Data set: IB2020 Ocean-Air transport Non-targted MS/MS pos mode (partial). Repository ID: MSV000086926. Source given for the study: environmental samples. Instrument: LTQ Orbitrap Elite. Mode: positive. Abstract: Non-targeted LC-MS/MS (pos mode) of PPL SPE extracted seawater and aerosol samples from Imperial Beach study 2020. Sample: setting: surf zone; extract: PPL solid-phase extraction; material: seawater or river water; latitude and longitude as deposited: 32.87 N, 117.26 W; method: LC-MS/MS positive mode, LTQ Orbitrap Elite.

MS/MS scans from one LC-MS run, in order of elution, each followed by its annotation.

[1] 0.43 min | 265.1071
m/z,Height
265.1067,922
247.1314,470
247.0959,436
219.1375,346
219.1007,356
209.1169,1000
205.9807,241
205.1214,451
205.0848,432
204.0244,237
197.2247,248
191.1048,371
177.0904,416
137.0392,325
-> Composition C14H17O5+; not identified further.
Chance of each structure for C14H16O5 [M+H]+: 17% Infectopyrone, COc1cc(C(C)=CC(C)=CC(=O)O)oc(=O)c1C | 17% COC1=CC(=O)C2CC=CC(CC(=O)O)C2(C)C1=O | 7% 2-(4,6-dimethoxy-3,5-dimethyl-1-benzofuran-2-yl)acetic acid, COc1cc2oc(CC(=O)O)c(C)c2c(OC)c1C | 59% something else
Annotated peaks: 177.0904 C11H13O2+ | 191.1048 C12H15O2+ | 205.0848 C12H13O3+ | 209.1169 C12H17O3+ | 219.1007 C13H15O3+ | 247.0959 C14H15O4+ | 265.1067 precursor

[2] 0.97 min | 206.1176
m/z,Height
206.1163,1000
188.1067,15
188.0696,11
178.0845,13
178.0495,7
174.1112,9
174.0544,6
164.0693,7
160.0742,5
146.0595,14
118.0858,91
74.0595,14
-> Composition C12H16NO2+; not identified further.
Annotated peaks: 74.0595 C3H8NO+ | 118.0858 C5H12NO2+ | 146.0595 C9H8NO+ | 160.0742 C10H10NO+ | 164.0693 C9H10NO2+ | 178.0845 C10H12NO2+ | 188.1067 C12H14NO+ | 206.1163 precursor

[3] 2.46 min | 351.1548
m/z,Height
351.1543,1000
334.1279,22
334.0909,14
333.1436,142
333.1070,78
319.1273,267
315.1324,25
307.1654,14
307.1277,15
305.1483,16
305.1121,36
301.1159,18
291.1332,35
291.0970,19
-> Best ion formula, uncertain: C17H23N2O6+.
Annotated peaks: 291.0970 C14H15N2O5+ | 291.1332 C15H19N2O4+ | 305.1121 C15H17N2O5+ | 305.1483 C16H21N2O4+ | 307.1277 C15H19N2O5+ | 315.1324 C17H19N2O4+ | 319.1273 C16H19N2O5+ | 333.1436 C17H21N2O5+ | 334.1279 C17H20NO6+ | 351.1543 precursor

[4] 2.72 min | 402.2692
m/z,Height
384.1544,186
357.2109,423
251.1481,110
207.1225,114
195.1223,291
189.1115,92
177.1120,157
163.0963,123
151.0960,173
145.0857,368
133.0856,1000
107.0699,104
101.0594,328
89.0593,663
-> Ion C17H40NO9+, likely [M+NH4]+ of C17H36O9; structure open.
Annotated peaks: 89.0593 C4H9O2+ | 101.0594 C5H9O2+ | 107.0699 C4H11O3+ | 133.0856 C6H13O3+ | 145.0857 C7H13O3+ | 151.0960 C6H15O4+ | 163.0963 C7H15O4+ | 177.1120 C8H17O4+ | 189.1115 C9H17O4+ | 195.1223 C8H19O5+ | 207.1225 C9H19O5+ | 357.2109 C15H33O9+

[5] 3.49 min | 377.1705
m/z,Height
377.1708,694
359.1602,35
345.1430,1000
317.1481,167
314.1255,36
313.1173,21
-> Ion C19H25N2O6+, likely [M+H]+ of C19H24N2O6; structure open.
Annotated peaks: 317.1481 C17H21N2O4+ | 345.1430 C18H21N2O5+ | 377.1708 precursor

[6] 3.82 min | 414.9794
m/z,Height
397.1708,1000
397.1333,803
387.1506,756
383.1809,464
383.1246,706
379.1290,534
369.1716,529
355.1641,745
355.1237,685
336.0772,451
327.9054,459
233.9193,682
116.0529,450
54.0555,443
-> Not annotated.

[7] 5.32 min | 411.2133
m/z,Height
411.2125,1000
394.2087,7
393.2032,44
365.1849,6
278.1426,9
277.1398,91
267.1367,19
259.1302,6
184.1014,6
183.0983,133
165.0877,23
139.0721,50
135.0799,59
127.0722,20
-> Ion C21H27N6O3+, likely [M+H]+ of C21H26N6O3; structure open.
Chance of each structure for C21H26N6O3 [M+H]+: 21% CC(C)(c1ccc(O)cc1)c1ccc(OCC(O)CNc2nc(N)nc(N)n2)cc1 (in silico) | 79% something else
Annotated peaks: 135.0799 C9H11O+ | 165.0877 C6H9N6+ | 183.0983 C6H11N6O+ | 277.1398 C12H17N6O2+ | 411.2125 precursor

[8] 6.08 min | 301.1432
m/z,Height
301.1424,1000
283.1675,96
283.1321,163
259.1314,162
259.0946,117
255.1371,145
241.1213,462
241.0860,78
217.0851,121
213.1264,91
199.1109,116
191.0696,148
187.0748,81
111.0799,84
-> Composition C18H21O4+; not identified further.
Annotated peaks: 111.0799 C7H11O+ | 187.0748 C12H11O2+ | 191.0696 C11H11O3+ | 199.1109 C14H15O+ | 213.1264 C15H17O+ | 217.0851 C13H13O3+ | 241.1213 C16H17O2+ | 255.1371 C17H19O2+ | 259.0946 C15H15O4+ | 259.1314 C16H19O3+ | 283.1321 C18H19O3+ | 301.1424 precursor

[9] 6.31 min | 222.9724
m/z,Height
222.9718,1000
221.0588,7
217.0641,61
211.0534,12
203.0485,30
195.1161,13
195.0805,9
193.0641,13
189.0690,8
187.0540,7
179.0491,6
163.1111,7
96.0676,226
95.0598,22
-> Unassigned.

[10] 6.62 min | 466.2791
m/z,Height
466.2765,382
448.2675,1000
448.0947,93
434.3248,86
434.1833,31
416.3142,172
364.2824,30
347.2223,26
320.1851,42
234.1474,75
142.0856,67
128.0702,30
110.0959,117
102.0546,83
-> Best ion formula, uncertain: C25H40NO7+.
Annotated peaks: 102.0546 C4H8NO2+ | 110.0959 C7H12N+ | 142.0856 C7H12NO2+ | 234.1474 C14H20NO2+ | 320.1851 C18H26NO4+ | 448.2675 C25H38NO6+ | 466.2765 precursor

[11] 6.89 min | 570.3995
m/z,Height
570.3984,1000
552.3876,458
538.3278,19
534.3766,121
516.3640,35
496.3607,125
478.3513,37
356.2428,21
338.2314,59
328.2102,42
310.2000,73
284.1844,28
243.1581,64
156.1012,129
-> Ion C31H56NO8+, likely [M+H]+ of C31H55NO8; structure open.
Annotated peaks: 156.1012 C8H14NO2+ | 243.1581 C13H23O4+ | 284.1844 C15H26NO4+ | 310.2000 C17H28NO4+ | 328.2102 C17H30NO5+ | 338.2314 C19H32NO4+ | 478.3513 C28H48NO5+ | 496.3607 C28H50NO6+ | 534.3766 C31H52NO6+ | 552.3876 C31H54NO7+ | 570.3984 precursor

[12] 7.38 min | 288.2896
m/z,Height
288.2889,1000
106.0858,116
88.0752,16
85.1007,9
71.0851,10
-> Composition C17H38NO2+; not identified further.
Annotated peaks: 71.0851 C5H11+ | 85.1007 C6H13+ | 288.2889 precursor
